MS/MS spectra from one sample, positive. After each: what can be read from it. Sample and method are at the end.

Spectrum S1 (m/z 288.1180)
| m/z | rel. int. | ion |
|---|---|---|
| 242.113 | 100 | C10H16N3O4+ (loss of CH2O2) |
| 128.071 | 26 | C6H10NO2+ (loss of C5H8N2O4) |
| 288.119 | 21 | precursor |
| 224.103 | 16 | C10H14N3O3+ (loss of CH2O2 + H2O) |
| 156.102 | 12 | C8H14NO2+ (loss of C3H4N2O4) |
| 70.065 | 9 | C4H8N+ |
| 198.061 | 6 |  |
| 206.092 | 6 | C10H12N3O2+ (loss of CH6O4) |
| 207.077 | 6 | C10H11N2O3+ (loss of CH7NO3) |
| 246.971 | 5 |  |
| 216.071 | 4 |  |
| 82.065 | 4 |  |
Call: Tentative composition C11H18N3O6+. Retention time: 1.4 min.

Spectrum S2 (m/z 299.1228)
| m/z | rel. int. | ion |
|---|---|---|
| 218.081 | 100 | C12H12NO3+ (loss of CH7NO3) |
| 281.113 | 29 | C13H17N2O5+ (loss of H2O) |
| 192.102 | 18 | C11H14NO2+ (loss of C2H5NO4) |
| 253.118 | 8 | C12H17N2O4+ (loss of CH2O2) |
| 128.071 | 7 | C6H10NO2+ (loss of C7H9NO4) |
| 255.133 | 6 | C12H19N2O4+ (loss of CO2) |
| 207.113 | 5 | C11H15N2O2+ (loss of C2H4O4) |
| 82.065 | 3 |  |
| 164.107 | 3 |  |
| 150.055 | 3 |  |
Call: Ion C13H19N2O6+, likely [M+H]+ of C13H18N2O6; structure open. Likely class: Carboxylic acids and derivatives. Retention time: 1.4 min.

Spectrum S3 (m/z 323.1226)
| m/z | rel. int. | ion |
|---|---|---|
| 260.092 | 100 | C14H14NO4+ (loss of CH5NO2) |
| 305.113 | 51 | C15H17N2O5+ (loss of H2O) |
| 323.123 | 46 | precursor |
| 82.065 | 15 | C5H8N+ |
| 128.070 | 14 | C6H10NO2+ (loss of C9H9NO4) |
| 216.102 | 12 | C13H14NO2+ (loss of C2H5NO4) |
| 160.039 | 8 | C9H6NO2+ (loss of C6H13NO4) |
| 192.066 | 8 | C10H10NO3+ (loss of C5H9NO3) |
| 242.081 | 8 | C14H12NO3+ (loss of CH7NO3) |
| 279.133 | 5 | C14H19N2O4+ (loss of CO2) |
| 232.096 | 5 | C13H14NO3+ (loss of C2H5NO3) |
| 134.060 | 4 | C8H8NO+ (loss of C7H11NO5) |
| 178.049 | 4 | C9H8NO3+ (loss of C6H11NO3) |
| 259.108 | 4 |  |
| 277.116 | 4 |  |
Call: Ion formula C15H19N2O6+; adduct and structure open. Likely class: Carboxylic acids and derivatives. Retention time: 1.4 min.

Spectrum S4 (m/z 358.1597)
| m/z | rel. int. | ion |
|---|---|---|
| 277.118 | 100 | C14H17N2O4+ (loss of CH7NO3) |
| 340.150 | 68 | C15H22N3O6+ (loss of H2O) |
| 225.123 | 18 | C11H17N2O3+ (loss of C4H7NO4) |
| 251.139 | 14 | C13H19N2O3+ (loss of C2H5NO4) |
| 128.071 | 10 | C6H10NO2+ |
| 260.139 | 10 | C14H18N3O2+ (loss of CH6O5) |
| 233.092 | 10 | C12H13N2O3+ (loss of C3H11NO4) |
| 294.144 | 10 | C14H20N3O4+ (loss of CH2O2 + H2O) |
| 314.171 | 10 | C14H24N3O5+ (loss of CO2) |
| 233.128 | 8 | C13H17N2O2+ (loss of C2H7NO5) |
| 278.149 | 7 | C14H20N3O3+ (loss of CH4O4) |
| 276.134 | 7 | C14H18N3O3+ (loss of CH6O4) |
| 207.113 | 6 | C11H15N2O2+ (loss of C4H9NO5) |
| 322.139 | 4 | C15H20N3O5+ (loss of 2 H2O) |
| 323.123 | 4 | C15H19N2O6+ (loss of H2O + NH3) |
| 152.070 | 4 |  |
| 164.107 | 3 |  |
| 231.113 | 3 |  |
| 162.091 | 3 |  |
| 269.113 | 3 |  |
| 82.065 | 3 |  |
Call: Ion C15H24N3O7+, likely [M+H]+ of C15H23N3O7; structure open. Retention time: 1.5 min.

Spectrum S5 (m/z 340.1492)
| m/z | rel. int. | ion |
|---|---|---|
| 277.118 | 100 | C14H17N2O4+ (loss of CH5NO2) |
| 340.150 | 58 | precursor |
| 128.071 | 11 | C6H10NO2+ |
| 233.092 | 10 | C12H13N2O3+ (loss of C3H9NO3) |
| 294.144 | 9 | C14H20N3O4+ (loss of CH2O2) |
| 276.134 | 7 | C14H18N3O3+ (loss of CH2O2 + H2O) |
| 207.113 | 6 | C11H15N2O2+ (loss of C4H7NO4) |
| 322.139 | 6 | C15H20N3O5+ (loss of H2O) |
| 82.065 | 4 | C5H8N+ |
| 233.128 | 4 | C13H17N2O2+ (loss of C2H5NO4) |
| 231.112 | 3 |  |
| 162.091 | 3 |  |
| 190.086 | 3 |  |
Call: Ion formula C15H22N3O6+; adduct and structure open. Co-elutes with S4, which gives this ion as a fragment: possibly formed in the source. Retention time: 1.5 min.

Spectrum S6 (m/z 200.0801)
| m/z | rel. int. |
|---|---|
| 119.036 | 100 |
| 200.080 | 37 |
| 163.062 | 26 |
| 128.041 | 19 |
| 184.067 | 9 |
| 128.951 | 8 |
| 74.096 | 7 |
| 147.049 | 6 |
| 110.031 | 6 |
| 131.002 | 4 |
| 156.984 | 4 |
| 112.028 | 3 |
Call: No annotation. Retention time: 1.5 min.

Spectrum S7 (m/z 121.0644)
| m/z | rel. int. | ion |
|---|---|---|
| 121.065 | 100 | precursor |
| 93.070 | 34 | C7H9+ (loss of CO) |
| 103.054 | 25 | C8H7+ (loss of H2O) |
| 91.054 | 20 | C7H7+ (loss of CH2O) |
| 95.049 | 7 | C6H7O+ (loss of C2H2) |
| 53.039 | 4 | C4H5+ (loss of C4H4O) |
| 77.039 | 1 |  |
Call: Ion formula C8H9O+; adduct and structure open. Retention time: 1.6 min.

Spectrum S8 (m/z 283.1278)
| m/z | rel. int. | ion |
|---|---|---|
| 219.113 | 100 | C12H15N2O2+ (loss of CH2O2 + H2O) |
| 202.086 | 48 | C12H12NO2+ (loss of CH7NO3) |
| 176.107 | 37 | C11H14NO+ (loss of C2H5NO4) |
| 265.118 | 24 | C13H17N2O4+ (loss of H2O) |
| 84.081 | 18 | C5H10N+ (loss of C8H9NO5) |
| 175.123 | 12 | C11H15N2+ (loss of C2H4O5) |
| 239.139 | 10 | C12H19N2O3+ (loss of CO2) |
| 148.112 | 10 | C10H14N+ (loss of C3H5NO5) |
| 130.086 | 8 | C6H12NO2+ (loss of C7H7NO3) |
| 237.123 | 6 | C12H17N2O3+ (loss of CH2O2) |
| 150.055 | 5 | C8H8NO2+ (loss of C5H11NO3) |
| 247.017 | 4 |  |
| 219.054 | 3 |  |
| 283.131 | 3 | precursor |
| 221.010 | 3 |  |
Call: Ion C13H19N2O5+, likely [M+H]+ of C13H18N2O5; structure open. Likely class: Carboxylic acids and derivatives. Retention time: 1.6 min.

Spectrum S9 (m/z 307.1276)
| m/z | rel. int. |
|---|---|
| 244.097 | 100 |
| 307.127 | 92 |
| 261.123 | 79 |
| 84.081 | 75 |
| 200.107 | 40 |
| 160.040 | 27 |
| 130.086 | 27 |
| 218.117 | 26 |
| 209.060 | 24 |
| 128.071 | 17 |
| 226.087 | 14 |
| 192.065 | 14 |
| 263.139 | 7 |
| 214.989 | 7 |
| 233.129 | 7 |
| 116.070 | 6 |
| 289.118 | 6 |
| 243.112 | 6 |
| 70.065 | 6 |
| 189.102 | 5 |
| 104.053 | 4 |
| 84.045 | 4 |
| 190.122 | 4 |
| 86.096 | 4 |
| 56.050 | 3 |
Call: Unknown. Retention time: 1.6 min.

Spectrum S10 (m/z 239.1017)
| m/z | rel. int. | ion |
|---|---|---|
| 94.029 | 100 | C5H4NO+ (loss of C6H11NO3) |
| 82.065 | 77 | C5H8N+ (loss of C6H7NO4) |
| 221.010 | 74 |  |
| 191.000 | 70 |  |
| 194.081 | 69 | C10H12NO3+ (loss of CH3NO) |
| 150.091 | 63 | C9H12NO+ (loss of C2H3NO3) |
| 164.985 | 62 |  |
| 177.992 | 62 |  |
| 239.102 | 55 | precursor |
| 136.076 | 50 | C8H10NO+ (loss of C3H5NO3) |
| 128.070 | 42 | C6H10NO2+ (loss of C5H5NO2) |
| 100.076 | 30 | C5H10NO+ (loss of C6H5NO3) |
| 146.081 | 23 | C6H12NO3+ (loss of C5H3NO) |
| 221.087 | 21 |  |
| 84.081 | 20 | C5H10N+ (loss of C6H5NO4) |
| 132.081 | 19 | C9H10N+ (loss of C2H5NO4) |
| 182.951 | 19 |  |
| 164.940 | 18 |  |
| 222.076 | 17 | C11H12NO4+ (loss of NH3) |
| 89.060 | 15 | C4H9O2+ (loss of C7H6N2O2) |
| 149.961 | 11 |  |
| 176.107 | 11 |  |
| 163.977 | 11 |  |
| 178.995 | 10 |  |
| 203.000 | 10 |  |
| 151.977 | 9 |  |
| 90.948 | 8 |  |
| 176.071 | 8 | C10H10NO2+ (loss of CH5NO2) |
Call: Ion formula C11H15N2O4+; adduct and structure open. Retention time: 1.7 min.

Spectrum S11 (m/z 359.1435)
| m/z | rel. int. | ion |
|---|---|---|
| 84.081 | 100 | C5H10N+ |
| 260.091 | 87 | C14H14NO4+ (loss of CH9NO4) |
| 218.081 | 60 | C12H12NO3+ (loss of C3H11NO5) |
| 281.113 | 58 | C13H17N2O5+ (loss of C2H6O3) |
| 323.123 | 42 | C15H19N2O6+ (loss of 2 H2O) |
| 128.071 | 39 | C6H10NO2+ |
| 130.086 | 31 | C6H12NO2+ |
| 305.112 | 23 | C15H17N2O5+ (loss of 3 H2O) |
| 82.065 | 15 | C5H8N+ |
| 295.128 | 14 | C14H19N2O5+ (loss of CH2O2 + H2O) |
| 277.119 | 13 | C14H17N2O4+ (loss of CH6O4) |
| 279.132 | 10 |  |
| 192.102 | 10 | C11H14NO2+ (loss of C4H9NO6) |
| 251.138 | 9 | C13H19N2O3+ (loss of C2H4O5) |
| 252.123 | 9 | C13H18NO4+ (loss of C2H5NO4) |
| 255.134 | 9 | C12H19N2O4+ (loss of C3H4O4) |
| 245.150 | 8 | C11H21N2O4+ (loss of C4H2O4) |
| 234.112 | 7 | C13H16NO3+ (loss of C2H7NO5) |
| 278.101 | 7 |  |
| 146.081 | 6 | C6H12NO3+ |
| 313.139 | 6 | C14H21N2O6+ (loss of CH2O2) |
| 341.135 | 6 | C15H21N2O7+ (loss of H2O) |
| 210.112 | 6 | C11H16NO3+ (loss of C4H7NO5) |
| 253.119 | 6 | C12H17N2O4+ (loss of C3H6O4) |
| 216.101 | 4 |  |
| 340.147 | 4 |  |
| 235.107 | 3 |  |
| 315.154 | 3 |  |
Call: Ion C15H23N2O8+, likely [M+H]+ of C15H22N2O8; structure open. Retention time: 1.7 min.

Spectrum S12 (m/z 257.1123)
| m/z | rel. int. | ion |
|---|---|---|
| 257.113 | 100 | precursor |
| 239.102 | 72 | C11H15N2O4+ (loss of H2O) |
| 150.091 | 35 | C9H12NO+ (loss of C2H5NO4) |
| 194.081 | 29 | C10H12NO3+ (loss of CH5NO2) |
| 94.029 | 13 | C5H4NO+ (loss of C6H13NO4) |
| 128.071 | 11 | C6H10NO2+ (loss of C5H7NO3) |
| 82.065 | 8 | C5H8N+ (loss of C6H9NO5) |
| 146.081 | 6 | C6H12NO3+ (loss of C5H5NO2) |
| 213.123 | 5 | C10H17N2O3+ (loss of CO2) |
| 132.081 | 4 | C9H10N+ (loss of C2H7NO5) |
| 198.994 | 4 |  |
| 196.072 | 3 |  |
| 211.107 | 3 | C10H15N2O3+ (loss of CH2O2) |
| 149.107 | 3 | C9H13N2+ (loss of C2H4O5) |
| 210.087 | 3 |  |
| 84.081 | 3 |  |
| 222.076 | 3 |  |
| 100.075 | 2 |  |
| 176.071 | 2 |  |
Call: Ion C11H17N2O5+, likely [M+H]+ of C11H16N2O5; structure open. Likely class: Carboxylic acids and derivatives. Retention time: 1.7 min.

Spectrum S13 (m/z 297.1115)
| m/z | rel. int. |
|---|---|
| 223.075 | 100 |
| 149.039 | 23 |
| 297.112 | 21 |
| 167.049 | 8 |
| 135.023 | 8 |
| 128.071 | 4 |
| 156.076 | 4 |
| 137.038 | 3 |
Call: No annotation. Retention time: 1.7 min.

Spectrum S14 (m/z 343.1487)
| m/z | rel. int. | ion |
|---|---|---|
| 219.113 | 100 | C12H15N2O2+ (loss of C3H8O5) |
| 261.123 | 80 | C14H17N2O3+ (loss of CH6O4) |
| 265.118 | 76 | C13H17N2O4+ (loss of C2H6O3) |
| 307.128 | 49 | C15H19N2O5+ (loss of 2 H2O) |
| 244.096 | 39 | C14H14NO3+ (loss of CH9NO4) |
| 84.081 | 36 | C5H10N+ |
| 202.086 | 22 | C12H12NO2+ (loss of C3H11NO5) |
| 176.107 | 19 | C11H14NO+ (loss of C4H9NO6) |
| 239.139 | 16 | C12H19N2O3+ (loss of C3H4O4) |
| 130.086 | 16 | C6H12NO2+ |
| 236.128 | 16 | C13H18NO3+ (loss of C2H5NO4) |
| 218.117 | 12 | C13H16NO2+ (loss of C2H7NO5) |
| 279.133 | 11 |  |
| 263.139 | 11 | C14H19N2O3+ (loss of CH4O4) |
| 200.107 | 10 | C13H14NO+ (loss of C2H9NO6) |
| 175.123 | 8 | C11H15N2+ (loss of C4H8O7) |
| 148.112 | 7 | C10H14N+ (loss of C5H9NO7) |
| 202.123 | 7 | C13H16NO+ (loss of C2H7NO6) |
| 209.128 | 6 | C11H17N2O2+ (loss of C4H6O5) |
| 189.102 | 5 | C11H13N2O+ (loss of C4H10O6) |
| 192.065 | 5 | C10H10NO3+ (loss of C5H13NO4) |
| 283.128 | 5 | C13H19N2O5+ (loss of C2H4O2) |
| 262.107 | 5 | C14H16NO4+ (loss of CH7NO3) |
| 233.129 | 4 | C13H17N2O2+ (loss of C2H6O5) |
| 190.122 | 4 |  |
| 150.055 | 4 |  |
| 289.119 | 4 |  |
| 178.050 | 4 |  |
Call: Ion C15H23N2O7+, likely [M+H]+ of C15H22N2O7; structure open. Likely class: Carboxylic acids and derivatives. Retention time: 1.7 min.

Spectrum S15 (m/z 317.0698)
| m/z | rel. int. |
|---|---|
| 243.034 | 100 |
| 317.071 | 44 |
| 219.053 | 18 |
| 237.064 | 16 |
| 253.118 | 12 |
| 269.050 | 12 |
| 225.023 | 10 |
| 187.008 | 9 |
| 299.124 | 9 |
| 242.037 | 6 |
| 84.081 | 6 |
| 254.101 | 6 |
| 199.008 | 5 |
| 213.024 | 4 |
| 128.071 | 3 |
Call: Unassigned. Retention time: 1.7 min.

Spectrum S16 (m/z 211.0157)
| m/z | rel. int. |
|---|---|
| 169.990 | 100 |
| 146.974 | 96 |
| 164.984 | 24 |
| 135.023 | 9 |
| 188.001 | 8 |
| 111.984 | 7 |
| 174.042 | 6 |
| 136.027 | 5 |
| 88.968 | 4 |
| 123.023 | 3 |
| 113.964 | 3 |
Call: Not annotated. Retention time: 1.8 min.

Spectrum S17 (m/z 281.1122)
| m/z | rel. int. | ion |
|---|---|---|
| 218.081 | 100 | C12H12NO3+ (loss of CH5NO2) |
| 235.026 | 61 |  |
| 253.037 | 15 |  |
| 245.017 | 13 |  |
| 281.113 | 13 | precursor |
| 150.055 | 7 | C8H8NO2+ (loss of C5H9NO3) |
| 243.020 | 7 |  |
| 128.071 | 6 | C6H10NO2+ (loss of C7H7NO3) |
| 179.000 | 5 |  |
| 82.065 | 5 | C5H8N+ (loss of C8H9NO5) |
| 161.961 | 4 |  |
| 190.086 | 3 |  |
Call: Ion formula C13H17N2O5+; adduct and structure open. Retention time: 1.8 min.

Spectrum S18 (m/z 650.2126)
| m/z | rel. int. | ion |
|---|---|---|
| 102.055 | 100 | C4H8NO2+ |
| 245.077 | 52 | C9H13N2O6+ |
| 217.082 | 50 | C8H13N2O5+ |
| 130.050 | 49 | C5H8NO3+ |
| 158.045 | 38 | C6H8NO4+ |
| 227.066 | 30 | C9H11N2O5+ |
| 328.113 | 24 | C13H18N3O7+ |
| 84.044 | 22 | C4H6NO+ |
| 199.071 | 22 | C8H11N2O4+ |
| 213.087 | 20 | C9H13N2O4+ |
| 346.124 | 18 | C13H20N3O8+ |
| 310.103 | 16 | C13H16N3O6+ |
| 70.029 | 16 | C3H4NO+ |
| 231.097 | 16 | C9H15N2O5+ |
| 88.039 | 16 | C3H6NO2+ |
| 120.066 | 13 | C4H10NO3+ |
| 287.087 | 12 | C11H15N2O7+ |
| 320.087 | 10 | C14H14N3O6+ |
| 338.098 | 10 | C14H16N3O7+ |
| 181.061 | 9 | C8H9N2O3+ |
| 228.051 | 8 |  |
| 356.109 | 8 | C14H18N3O8+ |
| 269.076 | 6 | C11H13N2O6+ |
| 148.060 | 6 | C5H10NO4+ |
| 282.108 | 5 | C12H16N3O5+ |
| 329.099 | 5 | C13H17N2O8+ |
| 172.060 | 4 | C7H10NO4+ |
| 182.044 | 4 | C8H8NO4+ |
Call: Ion C24H36N5O16+, likely [M+H]+ of C24H35N5O16; structure open. Retention time: 1.9 min.
Candidates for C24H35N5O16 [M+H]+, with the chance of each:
- CC(=O)NC(CC(=O)O)C(=O)NC(CCC(=O)O)C(=O)NC(CC(=O)O)C(=O)NC(CCC(=O)O)C(=O)NC(C(=O)O)C(C)O (in silico): 0.19
- none of these: 0.81

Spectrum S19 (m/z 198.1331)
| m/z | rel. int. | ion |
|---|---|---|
| 89.060 | 100 | C4H9O2+ (loss of C3H11NO3) |
| 71.049 | 69 | C4H7O+ (loss of C3H13NO4) |
| 181.107 | 48 | C7H17O5+ (loss of NH3) |
| 119.036 | 39 |  |
| 128.045 | 36 |  |
| 131.070 | 31 | C6H11O3+ (loss of CH9NO2) |
| 86.035 | 30 |  |
| 57.034 | 29 | C3H5O+ (loss of C4H15NO4) |
| 75.044 | 29 | C3H7O2+ (loss of C4H13NO3) |
| 170.067 | 29 |  |
| 156.053 | 28 |  |
| 59.049 | 12 | C3H7O+ (loss of C4H13NO4) |
| 126.955 | 11 |  |
| 113.964 | 10 |  |
| 167.982 | 9 |  |
| 123.954 | 8 |  |
| 107.070 | 7 | C4H11O3+ (loss of C3H9NO2) |
| 163.097 | 7 | C7H15O4+ (loss of H2O + NH3) |
| 81.070 | 7 | C6H9+ (loss of CH11NO5) |
| 125.002 | 7 |  |
| 156.965 | 7 |  |
| 174.987 | 5 |  |
| 129.857 | 5 |  |
| 131.974 | 5 |  |
| 91.105 | 5 |  |
| 110.960 | 5 |  |
| 50.927 | 4 |  |
Call: Ion C7H20NO5+, likely [M+NH4]+ of C7H16O5; structure open. Likely class: Glycerolipids. Retention time: 1.9 min.
Candidates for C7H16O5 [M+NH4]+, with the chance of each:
- 3-(2-hydroxy-3-methoxypropoxy)propane-1,2-diol, COCC(O)COCC(O)CO: 0.08
- 3-[(2S)-3-hydroxy-2-methoxypropoxy]propane-1,2-diol, COC(CO)COCC(O)CO: 0.07
- none of these: 0.85

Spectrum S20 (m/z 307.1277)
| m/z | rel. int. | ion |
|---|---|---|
| 307.128 | 100 | precursor |
| 244.096 | 89 | C14H14NO3+ (loss of CH5NO2) |
| 84.081 | 76 | C5H10N+ |
| 261.123 | 74 | C14H17N2O3+ (loss of CH2O2) |
| 200.107 | 49 | C13H14NO+ (loss of C2H5NO4) |
| 130.086 | 42 | C6H12NO2+ (loss of C9H7NO3) |
| 160.039 | 27 | C9H6NO2+ (loss of C6H13NO3) |
| 218.117 | 23 | C13H16NO2+ (loss of C2H3NO3) |
| 192.066 | 18 | C10H10NO3+ (loss of C5H9NO2) |
| 226.086 | 11 | C14H12NO2+ (loss of CH7NO3) |
| 189.102 | 11 | C11H13N2O+ (loss of C4H6O4) |
| 289.117 | 11 | C15H17N2O4+ (loss of H2O) |
| 261.065 | 11 |  |
| 263.139 | 9 | C14H19N2O3+ (loss of CO2) |
| 243.112 | 8 | C14H15N2O2+ (loss of CH2O2 + H2O) |
| 209.060 | 7 | C14H9O2+ (loss of CH10N2O3) |
| 190.122 | 6 | C12H16NO+ (loss of C3H3NO4) |
| 128.070 | 6 | C6H10NO2+ (loss of C9H9NO3) |
| 134.060 | 5 | C8H8NO+ (loss of C7H11NO4) |
| 262.108 | 5 | C14H16NO4+ (loss of CH3NO) |
| 202.122 | 5 | C13H16NO+ (loss of C2H3NO4) |
| 232.097 | 5 | C13H14NO3+ (loss of C2H5NO2) |
| 216.101 | 5 | C13H14NO2+ (loss of C2H5NO3) |
| 174.091 | 5 | C11H12NO+ (loss of C4H7NO4) |
| 104.052 | 4 |  |
| 129.102 | 3 |  |
Call: Ion formula C15H19N2O5+; adduct and structure open. Retention time: 2.0 min.

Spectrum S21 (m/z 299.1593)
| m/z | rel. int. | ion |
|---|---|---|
| 236.128 | 100 | C13H18NO3+ (loss of CH5NO2) |
| 84.081 | 52 | C5H10N+ |
| 209.128 | 36 | C11H17N2O2+ (loss of C3H6O3) |
| 239.138 | 31 | C12H19N2O3+ (loss of C2H4O2) |
| 130.086 | 30 | C6H12NO2+ (loss of C8H11NO3) |
| 176.107 | 30 | C11H14NO+ (loss of C3H9NO4) |
| 218.118 | 23 | C13H16NO2+ (loss of CH7NO3) |
| 202.122 | 22 | C13H16NO+ (loss of CH7NO4) |
| 148.112 | 22 | C10H14N+ (loss of C4H9NO5) |
| 263.139 | 21 | C14H19N2O3+ (loss of 2 H2O) |
| 299.163 | 21 | precursor |
| 200.107 | 17 | C13H14NO+ (loss of CH9NO4) |
| 235.143 | 17 | C13H19N2O2+ (loss of CH2O2 + H2O) |
| 128.071 | 14 | C6H10NO2+ (loss of C8H13NO3) |
| 281.149 | 9 | C14H21N2O4+ (loss of H2O) |
| 251.139 | 8 | C13H19N2O3+ (loss of CH4O2) |
| 206.117 | 8 | C12H16NO2+ (loss of C2H7NO3) |
| 146.096 | 8 | C10H12N+ (loss of C4H11NO5) |
| 174.128 | 8 | C12H16N+ (loss of C2H7NO5) |
| 197.128 | 7 | C10H17N2O2+ (loss of C4H6O3) |
| 175.123 | 6 | C11H15N2+ (loss of C3H8O5) |
| 70.065 | 6 | C4H8N+ |
| 82.065 | 6 | C5H8N+ |
| 191.118 | 6 | C11H15N2O+ (loss of C3H8O4) |
| 136.076 | 6 | C8H10NO+ (loss of C6H13NO4) |
| 134.060 | 5 | C8H8NO+ (loss of C6H15NO4) |
| 190.123 | 4 |  |
| 174.091 | 3 |  |
Call: Tentative composition C14H23N2O5+. Retention time: 2.0 min.

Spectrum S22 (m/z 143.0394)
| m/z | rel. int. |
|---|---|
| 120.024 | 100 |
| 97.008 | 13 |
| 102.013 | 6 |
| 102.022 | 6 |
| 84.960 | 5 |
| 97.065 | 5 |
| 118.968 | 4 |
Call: Not annotated. Retention time: 2.1 min.

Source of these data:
Source: Panthera leo
Acquired on: Q Exactive
Study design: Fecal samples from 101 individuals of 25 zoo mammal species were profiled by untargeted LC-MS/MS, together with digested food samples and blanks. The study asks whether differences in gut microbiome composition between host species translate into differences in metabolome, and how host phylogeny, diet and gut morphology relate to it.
Sample metadata: extract: 50% methanol; method: LC-MS/MS, Q Exactive, DDA; material: feces
Title: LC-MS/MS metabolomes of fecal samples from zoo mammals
Keywords: Feces
Repository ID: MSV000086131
